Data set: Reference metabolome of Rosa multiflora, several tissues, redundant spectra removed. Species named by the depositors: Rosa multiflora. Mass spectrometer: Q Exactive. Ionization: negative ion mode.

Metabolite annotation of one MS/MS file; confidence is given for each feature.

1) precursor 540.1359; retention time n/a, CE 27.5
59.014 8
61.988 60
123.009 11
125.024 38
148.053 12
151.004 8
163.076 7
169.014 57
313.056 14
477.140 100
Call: Level 4: C23H26NO14-.
Annotated peaks: m/z 59.014 C2H3O2- | m/z 125.024 C6H5O3- | m/z 148.053 C9H8O2-• | m/z 163.076 C10H11O2- | m/z 169.014 C7H5O5- | m/z 313.056 C13H13O9-

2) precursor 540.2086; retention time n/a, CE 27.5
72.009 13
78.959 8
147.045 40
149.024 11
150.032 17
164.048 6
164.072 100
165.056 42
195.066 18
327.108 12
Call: Formula only (level 4): C25H35NO12, [M-H]-.
Annotated peaks: m/z 72.009 C2H2NO2- | m/z 147.045 C9H7O2- | m/z 149.024 C8H5O3- | m/z 150.032 C8H6O3-• | m/z 164.072 C9H10NO2- | m/z 165.056 C9H9O3- | m/z 195.066 C10H11O4- | m/z 327.108 C15H19O8-

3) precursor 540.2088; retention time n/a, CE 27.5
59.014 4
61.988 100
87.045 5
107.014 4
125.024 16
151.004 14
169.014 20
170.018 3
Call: The ion is best explained as C25H34NO12-.
Annotated peaks: m/z 59.014 C2H3O2- | m/z 87.045 C4H7O2- | m/z 125.024 C6H5O3- | m/z 169.014 C7H5O5-

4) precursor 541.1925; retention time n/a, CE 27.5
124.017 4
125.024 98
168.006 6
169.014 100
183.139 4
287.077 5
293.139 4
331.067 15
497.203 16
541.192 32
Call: C25H33O13-; most likely C25H34O13 as [M-H]-. No structure assigned.
Annotated peaks: m/z 125.024 C6H5O3- | m/z 169.014 C7H5O5- | m/z 183.139 C11H19O2- | m/z 287.077 C12H15O8- | m/z 331.067 C13H15O10- | m/z 497.203 C24H33O11- | m/z 541.192 C25H33O13- precursor

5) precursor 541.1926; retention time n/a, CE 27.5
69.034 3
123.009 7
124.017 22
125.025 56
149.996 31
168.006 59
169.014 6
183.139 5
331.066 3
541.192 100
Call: C25H33O13-; most likely C25H34O13 as [M-H]-. No structure assigned.
Annotated peaks: m/z 69.034 C4H5O- | m/z 124.017 C6H4O3-• | m/z 125.025 C6H5O3- | m/z 168.006 C7H4O5-• | m/z 169.014 C7H5O5- | m/z 183.139 C11H19O2- | m/z 541.192 C25H33O13- precursor

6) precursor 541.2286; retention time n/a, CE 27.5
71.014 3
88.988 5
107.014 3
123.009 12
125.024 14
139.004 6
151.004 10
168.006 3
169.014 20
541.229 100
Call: C26H37O12-; most likely C26H38O12 as [M-H]-. No structure assigned.
Annotated peaks: m/z 71.014 C3H3O2- | m/z 88.988 C2HO4- | m/z 125.024 C6H5O3- | m/z 168.006 C7H4O5-• | m/z 169.014 C7H5O5- | m/z 541.229 C26H37O12- precursor

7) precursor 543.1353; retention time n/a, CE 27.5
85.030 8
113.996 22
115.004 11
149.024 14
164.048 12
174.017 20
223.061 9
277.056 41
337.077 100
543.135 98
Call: C23H27O15-; most likely C23H28O15 as [M-H]-. No structure assigned.
Annotated peaks: m/z 85.030 C4H5O2- | m/z 113.996 C4H2O4-• | m/z 115.004 C4H3O4- | m/z 149.024 C8H5O3- | m/z 164.048 C9H8O3-• | m/z 174.017 C6H6O6-• | m/z 223.061 C11H11O5- | m/z 277.056 C10H13O9- | m/z 337.077 C12H17O11- | m/z 543.135 C23H27O15- precursor

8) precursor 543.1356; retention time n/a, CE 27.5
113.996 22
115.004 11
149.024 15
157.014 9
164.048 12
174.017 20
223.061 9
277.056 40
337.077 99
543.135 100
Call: C23H27O15-; most likely C23H28O15 as [M-H]-. No structure assigned.
Annotated peaks: m/z 113.996 C4H2O4-• | m/z 115.004 C4H3O4- | m/z 149.024 C8H5O3- | m/z 157.014 C6H5O5- | m/z 164.048 C9H8O3-• | m/z 174.017 C6H6O6-• | m/z 223.061 C11H11O5- | m/z 277.056 C10H13O9- | m/z 337.077 C12H17O11- | m/z 543.135 C23H27O15- precursor

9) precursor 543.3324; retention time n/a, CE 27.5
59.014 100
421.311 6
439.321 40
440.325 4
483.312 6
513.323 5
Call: The ion is C32H47O7-.
Annotated peaks: m/z 59.014 C2H3O2- | m/z 421.311 C29H41O2- | m/z 439.321 C29H43O3- | m/z 483.312 C30H43O5- | m/z 513.323 C31H45O6-

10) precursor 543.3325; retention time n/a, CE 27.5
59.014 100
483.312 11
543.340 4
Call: The ion is C32H47O7-.
Annotated peaks: m/z 59.014 C2H3O2- | m/z 483.312 C30H43O5-

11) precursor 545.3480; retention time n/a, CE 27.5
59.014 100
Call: C32H49O7-; most likely C32H50O7 as [M-H]-. No structure assigned.
Candidates for C32H50O7 [M-H]-, with the chance of each: Byssochlamysol, CC(=O)OC1CCC2(C)C(C1)C(=O)C(O)C1C3CC(OC(C)=O)C(C(C)C=CC(C)C(C)C)C3(C)CC(O)C12 (8%) | CC(=O)OC1CC2C(C)(C(=O)O)C(O)CCC23CC32CCC3(C)C(C(C)CC=CC(C)(C)OO)CCC3(C)C12 (5%) | CC(=O)OC(CC=C(C)C(=O)O)C(C)C1CCC2(C)C3=C(CCC12C)C(C)(CCC(=O)O)C(C(C)(C)O)CC3 (in silico) (4%) | something else (83%)
Annotated peaks: m/z 59.014 C2H3O2-

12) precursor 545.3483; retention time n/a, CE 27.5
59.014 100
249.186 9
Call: The ion is C32H49O7-.
Annotated peaks: m/z 59.014 C2H3O2- | m/z 249.186 C16H25O2-

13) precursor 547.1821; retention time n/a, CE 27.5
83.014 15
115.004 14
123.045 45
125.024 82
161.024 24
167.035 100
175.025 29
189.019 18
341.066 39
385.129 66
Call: C27H31O12-; most likely C27H32O12 as [M-H]-. No structure assigned.
Annotated peaks: m/z 83.014 C4H3O2- | m/z 115.004 C4H3O4- | m/z 123.045 C7H7O2- | m/z 125.024 C6H5O3- | m/z 161.024 C9H5O3- | m/z 167.035 C8H7O4- | m/z 175.025 C6H7O6- | m/z 385.129 C21H21O7-

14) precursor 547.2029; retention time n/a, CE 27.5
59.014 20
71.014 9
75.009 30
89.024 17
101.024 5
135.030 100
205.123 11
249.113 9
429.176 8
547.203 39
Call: C24H35O14-; most likely C24H36O14 as [M-H]-. No structure assigned.
Annotated peaks: m/z 59.014 C2H3O2- | m/z 71.014 C3H3O2- | m/z 75.009 C2H3O3- | m/z 89.024 C3H5O3- | m/z 101.024 C4H5O3- | m/z 135.030 C4H7O5- | m/z 205.123 C13H17O2- | m/z 249.113 C14H17O4- | m/z 547.203 C24H35O14- precursor

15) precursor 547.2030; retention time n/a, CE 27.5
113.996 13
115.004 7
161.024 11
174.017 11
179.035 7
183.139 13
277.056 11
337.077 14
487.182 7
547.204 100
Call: The ion is C24H35O14-.
Annotated peaks: m/z 113.996 C4H2O4-• | m/z 115.004 C4H3O4- | m/z 161.024 C9H5O3- | m/z 174.017 C6H6O6-• | m/z 179.035 C9H7O4- | m/z 183.139 C11H19O2- | m/z 277.056 C10H13O9- | m/z 337.077 C12H17O11- | m/z 487.182 C22H31O12- | m/z 547.204 C24H35O14- precursor

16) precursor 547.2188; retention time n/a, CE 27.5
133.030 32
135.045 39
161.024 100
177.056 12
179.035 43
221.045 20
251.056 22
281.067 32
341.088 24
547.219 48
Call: C28H35O11-; most likely C28H36O11 as [M-H]-. No structure assigned.
Candidates for C28H36O11 [M-H]-, with the chance of each: CC(=O)C=CC1=C(C)C(O)C(OC2OC(COC(=O)C=Cc3ccc(O)c(O)c3)C(O)C(O)C2O)CC1(C)C (30%) | CC1=CC(=O)CC(C)(C)C1(O)C=CC(C)OC1OC(COC(=O)C=Cc2ccc(O)c(O)c2)C(O)C(O)C1O (29%) | something else (41%)
Annotated peaks: m/z 133.030 C8H5O2- | m/z 135.045 C8H7O2- | m/z 161.024 C9H5O3- | m/z 177.056 C10H9O3- | m/z 179.035 C9H7O4- | m/z 221.045 C11H9O5- | m/z 251.056 C12H11O6- | m/z 281.067 C13H13O7- | m/z 341.088 C15H17O9- | m/z 547.219 C28H35O11- precursor

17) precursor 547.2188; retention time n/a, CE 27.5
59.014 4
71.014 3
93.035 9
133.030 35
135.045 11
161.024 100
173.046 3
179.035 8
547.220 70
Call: C28H35O11-; most likely C28H36O11 as [M-H]-. No structure assigned.
Candidates for C28H36O11 [M-H]-, with the chance of each: CC(=O)C=CC1=C(C)C(O)C(OC2OC(COC(=O)C=Cc3ccc(O)c(O)c3)C(O)C(O)C2O)CC1(C)C (30%) | CC1=CC(=O)CC(C)(C)C1(O)C=CC(C)OC1OC(COC(=O)C=Cc2ccc(O)c(O)c2)C(O)C(O)C1O (29%) | something else (41%)
Annotated peaks: m/z 59.014 C2H3O2- | m/z 93.035 C6H5O- | m/z 133.030 C8H5O2- | m/z 135.045 C8H7O2- | m/z 161.024 C9H5O3- | m/z 179.035 C9H7O4- | m/z 547.220 C28H35O11- precursor

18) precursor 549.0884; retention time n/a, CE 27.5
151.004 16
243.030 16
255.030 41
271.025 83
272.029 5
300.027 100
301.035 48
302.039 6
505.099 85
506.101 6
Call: C24H21O15-; most likely C24H22O15 as [M-H]-. No structure assigned. Class: Flavonoids.
Candidates for C24H22O15 [M-H]-, with the chance of each: Quercetin 3-O-malonylglucoside, O=C(O)CC(=O)OCC1OC(Oc2c(-c3ccc(O)c(O)c3)oc3cc(O)cc(O)c3c2=O)C(O)C(O)C1O (30%) | O=C(O)CC(=O)OC1C(Oc2c(-c3ccc(O)c(O)c3)oc3cc(O)cc(O)c3c2=O)OC(CO)C(O)C1O (8%) | O=C(O)CC(=O)OC1C(O)C(CO)OC(Oc2c(-c3ccc(O)c(O)c3)oc3cc(O)cc(O)c3c2=O)C1O (6%) | something else (56%)
Annotated peaks: m/z 243.030 C13H7O5- | m/z 300.027 C15H8O7-• | m/z 505.099 C23H21O13-

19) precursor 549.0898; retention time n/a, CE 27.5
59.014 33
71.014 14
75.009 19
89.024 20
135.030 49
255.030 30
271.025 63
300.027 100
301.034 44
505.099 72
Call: C24H21O15-; most likely C24H22O15 as [M-H]-. No structure assigned.
Candidates for C24H22O15 [M-H]-, with the chance of each: Quercetin 3-O-malonylglucoside, O=C(O)CC(=O)OCC1OC(Oc2c(-c3ccc(O)c(O)c3)oc3cc(O)cc(O)c3c2=O)C(O)C(O)C1O (30%) | O=C(O)CC(=O)OC1C(Oc2c(-c3ccc(O)c(O)c3)oc3cc(O)cc(O)c3c2=O)OC(CO)C(O)C1O (8%) | O=C(O)CC(=O)OC1C(O)C(CO)OC(Oc2c(-c3ccc(O)c(O)c3)oc3cc(O)cc(O)c3c2=O)C1O (6%) | something else (56%)
Annotated peaks: m/z 59.014 C2H3O2- | m/z 71.014 C3H3O2- | m/z 75.009 C2H3O3- | m/z 89.024 C3H5O3- | m/z 135.030 C4H7O5- | m/z 300.027 C15H8O7-• | m/z 505.099 C23H21O13-

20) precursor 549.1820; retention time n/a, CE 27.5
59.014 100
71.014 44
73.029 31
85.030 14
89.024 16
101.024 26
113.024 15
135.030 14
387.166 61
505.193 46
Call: The ion is C23H33O15-.
Annotated peaks: m/z 59.014 C2H3O2- | m/z 71.014 C3H3O2- | m/z 73.029 C3H5O2- | m/z 85.030 C4H5O2- | m/z 89.024 C3H5O3- | m/z 101.024 C4H5O3- | m/z 113.024 C5H5O3- | m/z 135.030 C4H7O5- | m/z 387.166 C18H27O9- | m/z 505.193 C22H33O13-

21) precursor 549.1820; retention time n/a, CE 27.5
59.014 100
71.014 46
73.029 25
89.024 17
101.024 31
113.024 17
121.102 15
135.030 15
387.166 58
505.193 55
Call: The ion is C23H33O15-.
Annotated peaks: m/z 59.014 C2H3O2- | m/z 71.014 C3H3O2- | m/z 73.029 C3H5O2- | m/z 89.024 C3H5O3- | m/z 101.024 C4H5O3- | m/z 113.024 C5H5O3- | m/z 121.102 C9H13- | m/z 135.030 C4H7O5- | m/z 387.166 C18H27O9- | m/z 505.193 C22H33O13-

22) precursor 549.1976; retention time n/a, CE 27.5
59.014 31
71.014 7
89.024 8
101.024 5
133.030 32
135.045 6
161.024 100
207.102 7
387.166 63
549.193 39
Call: The ion is C27H33O12-.
Annotated peaks: m/z 59.014 C2H3O2- | m/z 71.014 C3H3O2- | m/z 89.024 C3H5O3- | m/z 101.024 C4H5O3- | m/z 133.030 C8H5O2- | m/z 135.045 C8H7O2- | m/z 161.024 C9H5O3- | m/z 207.102 C12H15O3- | m/z 387.166 C18H27O9- | m/z 549.193 C27H33O12- precursor

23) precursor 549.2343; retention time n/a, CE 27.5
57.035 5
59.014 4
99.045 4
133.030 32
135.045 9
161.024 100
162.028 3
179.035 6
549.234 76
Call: The ion is C28H37O11-.
Annotated peaks: m/z 57.035 C3H5O- | m/z 59.014 C2H3O2- | m/z 133.030 C8H5O2- | m/z 135.045 C8H7O2- | m/z 161.024 C9H5O3- | m/z 179.035 C9H7O4- | m/z 549.234 C28H37O11- precursor

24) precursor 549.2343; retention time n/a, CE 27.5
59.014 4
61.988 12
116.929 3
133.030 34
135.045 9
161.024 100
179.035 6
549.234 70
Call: The ion is C28H37O11-.
Annotated peaks: m/z 133.030 C8H5O2- | m/z 135.045 C8H7O2- | m/z 161.024 C9H5O3- | m/z 179.035 C9H7O4- | m/z 549.234 C28H37O11- precursor

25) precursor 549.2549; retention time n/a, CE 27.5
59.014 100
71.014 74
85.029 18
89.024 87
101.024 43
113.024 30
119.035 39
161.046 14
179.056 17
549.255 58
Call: C25H41O13-; most likely C25H42O13 as [M-H]-. No structure assigned.
Annotated peaks: m/z 59.014 C2H3O2- | m/z 71.014 C3H3O2- | m/z 85.029 C4H5O2- | m/z 89.024 C3H5O3- | m/z 101.024 C4H5O3- | m/z 113.024 C5H5O3- | m/z 119.035 C4H7O4- | m/z 161.046 C6H9O5- | m/z 179.056 C6H11O6- | m/z 549.255 C25H41O13- precursor

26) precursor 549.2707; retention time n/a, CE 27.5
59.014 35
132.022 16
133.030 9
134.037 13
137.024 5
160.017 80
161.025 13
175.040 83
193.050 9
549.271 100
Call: C29H41O10-; most likely C29H42O10 as [M-H]-. No structure assigned.
Annotated peaks: m/z 59.014 C2H3O2- | m/z 133.030 C8H5O2- | m/z 134.037 C8H6O2-• | m/z 137.024 C7H5O3- | m/z 161.025 C9H5O3- | m/z 175.040 C10H7O3- | m/z 193.050 C10H9O4- | m/z 549.271 C29H41O10- precursor

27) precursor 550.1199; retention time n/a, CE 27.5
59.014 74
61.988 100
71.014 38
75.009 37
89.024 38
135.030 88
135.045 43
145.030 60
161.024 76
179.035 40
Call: Precursor ion composition C24H24NO14-; no structure assigned.
Annotated peaks: m/z 59.014 C2H3O2- | m/z 71.014 C3H3O2- | m/z 75.009 C2H3O3- | m/z 89.024 C3H5O3- | m/z 135.030 C4H7O5- | m/z 135.045 C8H7O2- | m/z 145.030 C9H5O2- | m/z 161.024 C9H5O3- | m/z 179.035 C9H7O4-

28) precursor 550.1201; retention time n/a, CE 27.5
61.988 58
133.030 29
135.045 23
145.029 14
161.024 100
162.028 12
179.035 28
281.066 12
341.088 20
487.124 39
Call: Level 4: C24H24NO14-.
Annotated peaks: m/z 133.030 C8H5O2- | m/z 135.045 C8H7O2- | m/z 145.029 C9H5O2- | m/z 161.024 C9H5O3- | m/z 179.035 C9H7O4- | m/z 281.066 C13H13O7- | m/z 341.088 C15H17O9-

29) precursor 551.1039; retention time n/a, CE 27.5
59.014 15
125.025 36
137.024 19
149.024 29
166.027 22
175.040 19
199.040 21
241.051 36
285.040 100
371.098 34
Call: C24H23O15-; most likely C24H24O15 as [M-H]-. No structure assigned.
Candidates for C24H24O15 [M-H]-, with the chance of each: O=C(O)CC(=O)OCC1OC(OC2=Cc3c(O)cc(O)cc3OC2c2cc(O)c(O)c(O)c2)C(O)C(O)C1O (8%) | O=C(O)CC(=O)OCC1OC(OC2C(=O)c3c(O)cc(O)cc3OC2c2ccc(O)c(O)c2)C(O)C(O)C1O (in silico) (4%) | something else (88%)
Annotated peaks: m/z 59.014 C2H3O2- | m/z 125.025 C6H5O3- | m/z 137.024 C7H5O3- | m/z 149.024 C8H5O3- | m/z 166.027 C8H6O4-• | m/z 175.040 C10H7O3- | m/z 199.040 C12H7O3- | m/z 241.051 C14H9O4- | m/z 285.040 C15H9O6- | m/z 371.098 C16H19O10-

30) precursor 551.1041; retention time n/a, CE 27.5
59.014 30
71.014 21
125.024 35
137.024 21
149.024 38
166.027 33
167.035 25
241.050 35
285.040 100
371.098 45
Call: C24H23O15-; most likely C24H24O15 as [M-H]-. No structure assigned.
Candidates for C24H24O15 [M-H]-, with the chance of each: O=C(O)CC(=O)OCC1OC(OC2=Cc3c(O)cc(O)cc3OC2c2cc(O)c(O)c(O)c2)C(O)C(O)C1O (8%) | O=C(O)CC(=O)OCC1OC(OC2C(=O)c3c(O)cc(O)cc3OC2c2ccc(O)c(O)c2)C(O)C(O)C1O (in silico) (4%) | something else (88%)
Annotated peaks: m/z 59.014 C2H3O2- | m/z 71.014 C3H3O2- | m/z 125.024 C6H5O3- | m/z 137.024 C7H5O3- | m/z 149.024 C8H5O3- | m/z 166.027 C8H6O4-• | m/z 167.035 C8H7O4- | m/z 241.050 C14H9O4- | m/z 285.040 C15H9O6-

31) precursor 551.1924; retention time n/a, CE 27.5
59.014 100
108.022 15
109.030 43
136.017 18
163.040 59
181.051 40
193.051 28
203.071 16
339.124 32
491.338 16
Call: Best ion formula, uncertain: C30H31O10-.
Annotated peaks: m/z 59.014 C2H3O2- | m/z 108.022 C6H4O2-• | m/z 109.030 C6H5O2- | m/z 136.017 C7H4O3-• | m/z 163.040 C9H7O3- | m/z 181.051 C9H9O4- | m/z 193.051 C10H9O4- | m/z 203.071 C12H11O3- | m/z 339.124 C20H19O5-

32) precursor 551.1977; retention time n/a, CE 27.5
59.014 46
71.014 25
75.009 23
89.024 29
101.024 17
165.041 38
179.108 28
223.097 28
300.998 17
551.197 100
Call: C23H35O15-; most likely C23H36O15 as [M-H]-. No structure assigned.
Annotated peaks: m/z 59.014 C2H3O2- | m/z 71.014 C3H3O2- | m/z 75.009 C2H3O3- | m/z 89.024 C3H5O3- | m/z 101.024 C4H5O3- | m/z 165.041 C5H9O6- | m/z 179.108 C11H15O2- | m/z 223.097 C12H15O4- | m/z 551.197 C23H35O15- precursor

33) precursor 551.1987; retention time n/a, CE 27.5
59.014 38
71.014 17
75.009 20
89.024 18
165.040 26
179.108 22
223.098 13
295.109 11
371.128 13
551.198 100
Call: C23H35O15-; most likely C23H36O15 as [M-H]-. No structure assigned.
Annotated peaks: m/z 59.014 C2H3O2- | m/z 71.014 C3H3O2- | m/z 75.009 C2H3O3- | m/z 89.024 C3H5O3- | m/z 165.040 C5H9O6- | m/z 179.108 C11H15O2- | m/z 223.098 C12H15O4- | m/z 551.198 C23H35O15- precursor

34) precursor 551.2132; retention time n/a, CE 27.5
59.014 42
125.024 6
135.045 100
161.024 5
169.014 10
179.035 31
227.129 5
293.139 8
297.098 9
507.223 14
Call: C27H35O12-; most likely C27H36O12 as [M-H]-. No structure assigned.
Annotated peaks: m/z 59.014 C2H3O2- | m/z 125.024 C6H5O3- | m/z 135.045 C8H7O2- | m/z 161.024 C9H5O3- | m/z 169.014 C7H5O5- | m/z 179.035 C9H7O4- | m/z 227.129 C12H19O4- | m/z 293.139 C16H21O5- | m/z 297.098 C14H17O7- | m/z 507.223 C26H35O10-

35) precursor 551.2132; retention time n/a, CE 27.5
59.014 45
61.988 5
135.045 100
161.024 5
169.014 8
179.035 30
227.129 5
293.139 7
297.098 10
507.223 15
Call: C27H35O12-; most likely C27H36O12 as [M-H]-. No structure assigned.
Annotated peaks: m/z 59.014 C2H3O2- | m/z 135.045 C8H7O2- | m/z 161.024 C9H5O3- | m/z 169.014 C7H5O5- | m/z 179.035 C9H7O4- | m/z 227.129 C12H19O4- | m/z 293.139 C16H21O5- | m/z 297.098 C14H17O7- | m/z 507.223 C26H35O10-

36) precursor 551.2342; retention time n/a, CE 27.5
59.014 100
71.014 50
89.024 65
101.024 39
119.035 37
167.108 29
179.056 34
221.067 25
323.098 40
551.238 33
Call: The ion is C24H39O14-.
Annotated peaks: m/z 59.014 C2H3O2- | m/z 71.014 C3H3O2- | m/z 89.024 C3H5O3- | m/z 101.024 C4H5O3- | m/z 119.035 C4H7O4- | m/z 167.108 C10H15O2- | m/z 179.056 C6H11O6- | m/z 221.067 C8H13O7- | m/z 323.098 C12H19O10- | m/z 551.238 C24H39O14- precursor

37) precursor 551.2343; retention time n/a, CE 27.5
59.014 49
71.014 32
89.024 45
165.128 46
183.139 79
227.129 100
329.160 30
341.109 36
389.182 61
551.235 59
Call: C24H39O14-; most likely C24H40O14 as [M-H]-. No structure assigned.
Annotated peaks: m/z 59.014 C2H3O2- | m/z 71.014 C3H3O2- | m/z 89.024 C3H5O3- | m/z 165.128 C11H17O- | m/z 183.139 C11H19O2- | m/z 227.129 C12H19O4- | m/z 329.160 C16H25O7- | m/z 341.109 C12H21O11- | m/z 389.182 C18H29O9- | m/z 551.235 C24H39O14- precursor

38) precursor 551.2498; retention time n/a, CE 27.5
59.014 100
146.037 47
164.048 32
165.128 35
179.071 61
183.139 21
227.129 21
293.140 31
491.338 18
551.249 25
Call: Best ion formula, uncertain: C28H39O11-.
Annotated peaks: m/z 59.014 C2H3O2- | m/z 146.037 C9H6O2-• | m/z 164.048 C9H8O3-• | m/z 165.128 C11H17O- | m/z 179.071 C10H11O3- | m/z 183.139 C11H19O2- | m/z 227.129 C12H19O4- | m/z 293.140 C16H21O5- | m/z 551.249 C28H39O11- precursor
